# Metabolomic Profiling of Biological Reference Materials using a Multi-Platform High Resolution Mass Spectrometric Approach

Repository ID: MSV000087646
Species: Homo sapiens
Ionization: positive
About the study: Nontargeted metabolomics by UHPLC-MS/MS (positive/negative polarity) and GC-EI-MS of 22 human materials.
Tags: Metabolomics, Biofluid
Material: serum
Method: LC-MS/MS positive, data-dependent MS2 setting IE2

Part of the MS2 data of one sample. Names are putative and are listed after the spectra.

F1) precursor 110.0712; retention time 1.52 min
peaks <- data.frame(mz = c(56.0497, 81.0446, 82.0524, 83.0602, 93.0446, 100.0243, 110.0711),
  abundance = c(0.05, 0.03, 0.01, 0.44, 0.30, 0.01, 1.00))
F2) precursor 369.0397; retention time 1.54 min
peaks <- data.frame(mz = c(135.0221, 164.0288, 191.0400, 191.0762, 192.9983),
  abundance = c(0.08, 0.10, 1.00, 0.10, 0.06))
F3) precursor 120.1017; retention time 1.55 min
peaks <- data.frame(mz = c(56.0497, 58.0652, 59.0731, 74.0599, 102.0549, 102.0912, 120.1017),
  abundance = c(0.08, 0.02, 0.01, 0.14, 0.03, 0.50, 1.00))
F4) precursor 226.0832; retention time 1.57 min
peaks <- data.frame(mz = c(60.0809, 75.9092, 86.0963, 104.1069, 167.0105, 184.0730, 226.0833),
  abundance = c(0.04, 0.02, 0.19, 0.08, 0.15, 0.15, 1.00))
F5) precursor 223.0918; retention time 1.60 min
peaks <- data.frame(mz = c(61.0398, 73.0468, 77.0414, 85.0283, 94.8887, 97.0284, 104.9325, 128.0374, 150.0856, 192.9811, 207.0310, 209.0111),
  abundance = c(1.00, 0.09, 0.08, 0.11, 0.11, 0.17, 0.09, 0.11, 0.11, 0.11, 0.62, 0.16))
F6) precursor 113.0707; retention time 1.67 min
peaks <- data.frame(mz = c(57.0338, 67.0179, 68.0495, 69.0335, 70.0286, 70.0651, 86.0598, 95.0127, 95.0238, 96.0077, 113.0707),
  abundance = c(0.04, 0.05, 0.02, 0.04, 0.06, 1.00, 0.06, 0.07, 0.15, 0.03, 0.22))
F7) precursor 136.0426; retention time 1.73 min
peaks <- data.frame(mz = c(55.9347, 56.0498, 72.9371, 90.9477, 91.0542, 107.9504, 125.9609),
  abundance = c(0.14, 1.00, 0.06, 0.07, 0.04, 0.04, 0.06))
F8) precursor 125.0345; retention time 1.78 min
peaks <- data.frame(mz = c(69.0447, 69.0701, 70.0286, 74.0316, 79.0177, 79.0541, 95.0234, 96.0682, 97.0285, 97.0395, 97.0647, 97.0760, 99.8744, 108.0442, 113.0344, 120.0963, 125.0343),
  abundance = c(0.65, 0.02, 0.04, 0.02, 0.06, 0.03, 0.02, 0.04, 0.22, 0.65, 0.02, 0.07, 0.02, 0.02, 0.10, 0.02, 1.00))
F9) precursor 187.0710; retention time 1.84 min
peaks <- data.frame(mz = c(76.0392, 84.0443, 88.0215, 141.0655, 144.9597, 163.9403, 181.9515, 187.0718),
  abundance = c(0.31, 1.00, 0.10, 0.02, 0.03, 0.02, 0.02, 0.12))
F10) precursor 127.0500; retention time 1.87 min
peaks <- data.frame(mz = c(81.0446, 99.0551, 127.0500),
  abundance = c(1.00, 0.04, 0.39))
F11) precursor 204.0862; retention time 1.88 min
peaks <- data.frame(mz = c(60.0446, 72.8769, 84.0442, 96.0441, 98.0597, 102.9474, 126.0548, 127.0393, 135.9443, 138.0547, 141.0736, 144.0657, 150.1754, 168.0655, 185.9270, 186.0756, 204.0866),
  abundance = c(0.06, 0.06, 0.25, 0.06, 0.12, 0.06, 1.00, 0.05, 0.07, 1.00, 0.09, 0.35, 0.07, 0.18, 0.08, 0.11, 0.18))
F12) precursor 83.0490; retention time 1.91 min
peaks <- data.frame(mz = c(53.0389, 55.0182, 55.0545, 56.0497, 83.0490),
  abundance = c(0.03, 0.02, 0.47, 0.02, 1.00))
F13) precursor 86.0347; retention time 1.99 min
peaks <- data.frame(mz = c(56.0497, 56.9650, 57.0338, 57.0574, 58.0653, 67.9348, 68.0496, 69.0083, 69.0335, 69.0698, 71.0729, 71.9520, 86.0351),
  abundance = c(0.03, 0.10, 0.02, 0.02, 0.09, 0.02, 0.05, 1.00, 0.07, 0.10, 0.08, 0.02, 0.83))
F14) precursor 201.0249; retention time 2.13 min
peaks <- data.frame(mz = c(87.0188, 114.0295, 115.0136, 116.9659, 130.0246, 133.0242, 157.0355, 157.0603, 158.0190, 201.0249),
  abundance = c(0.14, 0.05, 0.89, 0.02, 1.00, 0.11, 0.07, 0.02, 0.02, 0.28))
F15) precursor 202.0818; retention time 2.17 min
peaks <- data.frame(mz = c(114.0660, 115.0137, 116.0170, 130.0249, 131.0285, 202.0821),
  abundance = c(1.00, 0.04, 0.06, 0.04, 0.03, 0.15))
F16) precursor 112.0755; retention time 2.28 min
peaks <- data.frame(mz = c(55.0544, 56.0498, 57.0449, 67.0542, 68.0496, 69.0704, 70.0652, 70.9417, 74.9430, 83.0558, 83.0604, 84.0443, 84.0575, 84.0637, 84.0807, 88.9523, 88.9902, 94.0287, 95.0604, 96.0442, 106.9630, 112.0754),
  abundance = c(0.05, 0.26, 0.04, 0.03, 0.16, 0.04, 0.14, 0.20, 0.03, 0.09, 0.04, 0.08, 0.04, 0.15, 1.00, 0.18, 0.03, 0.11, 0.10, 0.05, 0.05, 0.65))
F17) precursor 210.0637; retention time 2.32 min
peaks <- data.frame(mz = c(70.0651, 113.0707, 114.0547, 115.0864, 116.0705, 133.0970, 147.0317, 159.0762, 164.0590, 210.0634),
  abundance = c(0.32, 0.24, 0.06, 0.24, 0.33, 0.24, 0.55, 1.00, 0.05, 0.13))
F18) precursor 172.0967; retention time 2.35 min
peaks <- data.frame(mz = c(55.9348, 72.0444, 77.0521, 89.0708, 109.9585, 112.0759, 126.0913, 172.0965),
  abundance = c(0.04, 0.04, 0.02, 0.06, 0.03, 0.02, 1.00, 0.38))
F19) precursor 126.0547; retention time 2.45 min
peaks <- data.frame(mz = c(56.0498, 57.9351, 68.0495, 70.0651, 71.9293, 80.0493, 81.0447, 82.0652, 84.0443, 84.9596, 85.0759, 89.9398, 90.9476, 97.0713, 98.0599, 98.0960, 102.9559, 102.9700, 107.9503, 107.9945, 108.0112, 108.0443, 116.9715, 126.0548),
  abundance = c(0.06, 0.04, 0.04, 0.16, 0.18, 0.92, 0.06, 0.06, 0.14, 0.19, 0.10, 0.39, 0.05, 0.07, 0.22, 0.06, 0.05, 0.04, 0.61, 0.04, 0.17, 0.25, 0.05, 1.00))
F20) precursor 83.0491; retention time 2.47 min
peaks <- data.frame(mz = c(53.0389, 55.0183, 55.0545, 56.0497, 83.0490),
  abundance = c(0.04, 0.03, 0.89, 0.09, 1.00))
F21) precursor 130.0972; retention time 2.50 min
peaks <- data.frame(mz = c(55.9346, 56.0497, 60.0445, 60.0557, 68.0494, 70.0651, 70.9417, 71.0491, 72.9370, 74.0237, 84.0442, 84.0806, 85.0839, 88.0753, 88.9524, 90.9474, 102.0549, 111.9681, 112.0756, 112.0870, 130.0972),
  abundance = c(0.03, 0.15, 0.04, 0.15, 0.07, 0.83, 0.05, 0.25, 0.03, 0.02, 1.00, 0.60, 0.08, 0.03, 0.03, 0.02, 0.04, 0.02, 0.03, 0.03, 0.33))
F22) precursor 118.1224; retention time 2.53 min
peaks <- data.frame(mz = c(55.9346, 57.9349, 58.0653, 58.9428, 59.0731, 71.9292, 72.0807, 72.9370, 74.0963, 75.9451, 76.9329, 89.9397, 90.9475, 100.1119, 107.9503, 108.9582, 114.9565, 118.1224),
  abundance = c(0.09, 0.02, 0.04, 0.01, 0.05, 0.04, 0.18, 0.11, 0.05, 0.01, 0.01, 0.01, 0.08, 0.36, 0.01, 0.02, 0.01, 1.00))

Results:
F1 (110.0712): Ion C5H8N3+, likely [M+H]+ of C5H7N3; structure open.
Peak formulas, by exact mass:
- m/z 56.0497 C3H6N+ loss of C2H2N2
- m/z 81.0446 C4H5N2+ loss of CH3N
- m/z 83.0602 C4H7N2+ loss of HCN
- m/z 93.0446 C5H5N2+ loss of NH3
- m/z 110.0711 precursor
Chance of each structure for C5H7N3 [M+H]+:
- 2-(1H-imidazol-5-yl)ethenamine, NC=Cc1cnc[nH]1, p=0.07
- 3,4-diaminopyridine, N=c1cc[nH]cc1N, p=0.04
- something else, p=0.89
F2 (369.0397): Unassigned.
F3 (120.1017): The ion is C5H14NO2+. (p = 0.99).
Peak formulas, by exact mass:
- m/z 56.0497 C3H6N+ loss of C2H8O2
- m/z 74.0599 C3H8NO+ loss of C2H6O
- m/z 102.0912 C5H12NO+ loss of H2O
- m/z 120.1017 precursor
F4 (226.0832): The ion is C7H17NO5P+.
Peak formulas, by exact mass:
- m/z 60.0809 C3H10N+
- m/z 86.0963 C5H12N+
- m/z 104.1069 C5H14NO+
- m/z 167.0105 C4H8O5P+ loss of C3H9N
- m/z 184.0730 C5H15NO4P+ loss of C2H2O
- m/z 226.0833 precursor
Chance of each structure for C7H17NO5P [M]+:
- 2-[acetyloxy(hydroxy)phosphoryl]oxyethyl-trimethylazanium, CC(=O)OP(=O)(O)OCC[N+](C)(C)C, p=0.10
- 2-[hydroxy(2-oxoethoxy)phosphoryl]oxyethyl-trimethylazanium, C[N+](C)(C)CCOP(=O)(O)OCC=O, p=0.07
- something else, p=0.83
F5 (223.0918): Ion C7H15N2O6+, likely [M+H]+ of C7H14N2O6; structure open.
Peak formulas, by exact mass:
- m/z 85.0283 C4H5O2+
- m/z 97.0284 C5H5O2+
Chance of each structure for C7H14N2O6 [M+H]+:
- NC(=O)NC1OC(CO)C(O)C(O)C1O, p=0.35
- N=C(N)OC1OC(CO)C(O)C(O)C1O (in silico), p=0.08
- something else, p=0.57
F6 (113.0707): Ion C5H9N2O+, likely [M+H]+ of C5H8N2O; structure open. (p = 0.95).
Peak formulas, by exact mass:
- m/z 67.0179 C4H3O+ loss of CH6N2
- m/z 69.0335 C4H5O+ loss of CH4N2
- m/z 70.0286 C3H4NO+ loss of C2H5N
- m/z 70.0651 C4H8N+ loss of HNCO
- m/z 86.0598 C4H8NO+ loss of HCN
- m/z 113.0707 precursor
F7 (136.0426): The ion is C4H10NO2S+. Possibly formed in the source.
Peak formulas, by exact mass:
- m/z 56.0498 C3H6N+ loss of CH4O2S
F8 (125.0345): Ion C5H5N2O2+, likely [M+H]+ of C5H4N2O2; structure open.
Peak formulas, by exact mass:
- m/z 69.0447 C3H5N2+ loss of C2O2
- m/z 70.0286 C3H4NO+ loss of C2HNO
- m/z 97.0395 C4H5N2O+ loss of CO
- m/z 125.0343 precursor
F9 (187.0710): The ion is C7H11N2O4+. (p = 1.00).
Peak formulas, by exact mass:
- m/z 76.0392 C2H6NO2+
- m/z 84.0443 C4H6NO+
- m/z 187.0718 precursor
Chance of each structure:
- NC(CCC(=O)O)C(=O)NCC(=O)O as [M+H-H2O]+, p=0.28
- Pyroglutamylglycine, O=C(O)CNC(=O)C1CCC(O)=N1 as [M+H]+, p=0.19
- something else, p=0.53
F10 (127.0500): Ion C5H7N2O2+, likely [M+H]+ of C5H6N2O2; structure open. (p = 1.00).
Peak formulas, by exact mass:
- m/z 81.0446 C4H5N2+ loss of CH2O2
- m/z 99.0551 C4H7N2O+ loss of CO
- m/z 127.0500 precursor
Chance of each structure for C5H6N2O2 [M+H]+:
- 4-imidazoleacetic acid, O=C(O)Cc1cnc[nH]1, p=0.38
- 4,5-dihydropyrimidine-4-carboxylic acid, O=C(O)C1CC=NC=N1, p=0.07
- something else, p=0.55
F11 (204.0862): C8H15NO6, seen as [M+H-H2O]+. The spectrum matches N-acetylglucosamine, CC(=O)NC1C(O)OC(CO)C(O)C1O (MSI level 2).
Peak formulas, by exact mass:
- m/z 60.0446 C2H6NO+
- m/z 84.0442 C4H6NO+
- m/z 96.0441 C5H6NO+
- m/z 98.0597 C5H8NO+
- m/z 126.0548 C6H8NO2+ loss of C2H6O3
- m/z 127.0393 C6H7O3+ loss of C2H7NO2
- m/z 138.0547 C7H8NO2+ loss of CH6O3
- m/z 144.0657 C6H10NO3+ loss of C2H4O2
- m/z 168.0655 C8H10NO3+ loss of 2 H2O
- m/z 186.0756 C8H12NO4+ loss of H2O
- m/z 204.0866 precursor
F12 (83.0490): The ion is C5H7O+. Possibly formed in the source.
Peak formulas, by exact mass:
- m/z 53.0389 C4H5+ loss of CH2O
- m/z 55.0182 C3H3O+ loss of C2H4
- m/z 55.0545 C4H7+ loss of CO
- m/z 83.0490 precursor
F13 (86.0347): Ion C2H4N3O+, likely [M+H]+ of C2H3N3O; structure open.
Peak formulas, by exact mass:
- m/z 69.0083 C2HN2O+ loss of NH3
- m/z 86.0351 precursor
Chance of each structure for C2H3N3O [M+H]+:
- N=c1cn[nH]o1, p=0.17
- cyanourea, N#CNC(N)=O, p=0.03
- something else, p=0.80
F14 (201.0249): Ion C5H5N4O5+, likely [M+H]+ of C5H4N4O5; structure open.
Peak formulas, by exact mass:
- m/z 87.0188 C2H3N2O2+
- m/z 114.0295 C3H4N3O2+ loss of C2HNO3
- m/z 115.0136 C3H3N2O3+ loss of C2H2N2O2
- m/z 130.0246 C3H4N3O3+ loss of C2HNO2
- m/z 133.0242 C3H5N2O4+ loss of C2N2O
- m/z 157.0355 C4H5N4O3+ loss of CO2
- m/z 201.0249 precursor
F15 (202.0818): Ion C7H12N3O4+, likely [M+H]+ of C7H11N3O4; structure open. (p = 0.74).
Peak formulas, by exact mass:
- m/z 114.0660 C4H8N3O+ loss of C3H4O3
- m/z 115.0137 C3H3N2O3+ loss of C4H9NO
- m/z 202.0821 precursor
F16 (112.0755): The ion is C6H10NO+. Possibly formed in the source. (p = 1.00).
Peak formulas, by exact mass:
- m/z 55.0544 C4H7+ loss of C2H3NO
- m/z 56.0498 C3H6N+ loss of C3H4O
- m/z 68.0496 C4H6N+ loss of C2H4O
- m/z 70.0652 C4H8N+ loss of C2H2O
- m/z 84.0443 C4H6NO+ loss of C2H4
- m/z 84.0807 C5H10N+ loss of CO
- m/z 96.0442 C5H6NO+ loss of CH4
- m/z 112.0754 precursor
F17 (210.0637): Ion C6H13ClN3O3+, likely [M+H]+ of C6H12ClN3O3; structure open. (p = 0.96).
Peak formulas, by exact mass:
- m/z 70.0651 C4H8N+
- m/z 113.0707 C5H9N2O+ loss of CH4ClNO2
- m/z 114.0547 C5H8NO2+ loss of CH5ClN2O
- m/z 115.0864 C5H11N2O+ loss of CH2ClNO2
- m/z 116.0705 C5H10NO2+ loss of CH3ClN2O
- m/z 133.0970 C5H13N2O2+ loss of CClNO
- m/z 147.0317 C5H8ClN2O+ loss of CH5NO2
- m/z 159.0762 C6H11N2O3+ loss of H2ClN
- m/z 164.0590 C5H11ClN3O+ loss of CH2O2
- m/z 210.0634 precursor
Chance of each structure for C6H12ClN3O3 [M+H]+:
- NC(CCCNC(=O)NCl)C(=O)O (in silico), p=0.23
- something else, p=0.77
F18 (172.0967): Ion C8H14NO3+, likely [M+H]+ of C8H13NO3; structure open.
Peak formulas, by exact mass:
- m/z 126.0913 C7H12NO+ loss of CH2O2
- m/z 172.0965 precursor
F19 (126.0547): The ion is C6H8NO2+. (p = 0.95).
Peak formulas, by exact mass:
- m/z 56.0498 C3H6N+ loss of C3H2O2
- m/z 68.0495 C4H6N+ loss of C2H2O2
- m/z 70.0651 C4H8N+ loss of C2O2
- m/z 80.0493 C5H6N+ loss of CH2O2
- m/z 82.0652 C5H8N+ loss of CO2
- m/z 84.0443 C4H6NO+ loss of C2H2O
- m/z 98.0599 C5H8NO+ loss of CO
- m/z 108.0443 C6H6NO+ loss of H2O
- m/z 126.0548 precursor
F20 (83.0491): The ion is C5H7O+. (p = 1.00).
Peak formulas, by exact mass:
- m/z 53.0389 C4H5+ loss of CH2O
- m/z 55.0545 C4H7+ loss of CO
- m/z 83.0490 precursor
F21 (130.0972): The ion is C5H12N3O+. Possibly formed in the source.
Peak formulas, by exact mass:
- m/z 56.0497 C3H6N+ loss of C2H6N2O
- m/z 68.0494 C4H6N+ loss of CH6N2O
- m/z 70.0651 C4H8N+ loss of CH4N2O
- m/z 71.0491 C4H7O+ loss of CH5N3
- m/z 84.0442 C4H6NO+ loss of CH6N2
- m/z 130.0972 precursor
F22 (118.1224): The ion is C6H16NO+. (p = 1.00).
Peak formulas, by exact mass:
- m/z 58.0653 C3H8N+ loss of C3H8O
- m/z 72.0807 C4H10N+ loss of C2H6O
- m/z 74.0963 C4H12N+ loss of C2H4O
- m/z 100.1119 C6H14N+ loss of H2O
- m/z 118.1224 precursor
Chance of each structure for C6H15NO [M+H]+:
- N,N-Diethylethanolamine, CCN(CC)CCO, p=0.33
- something else, p=0.67
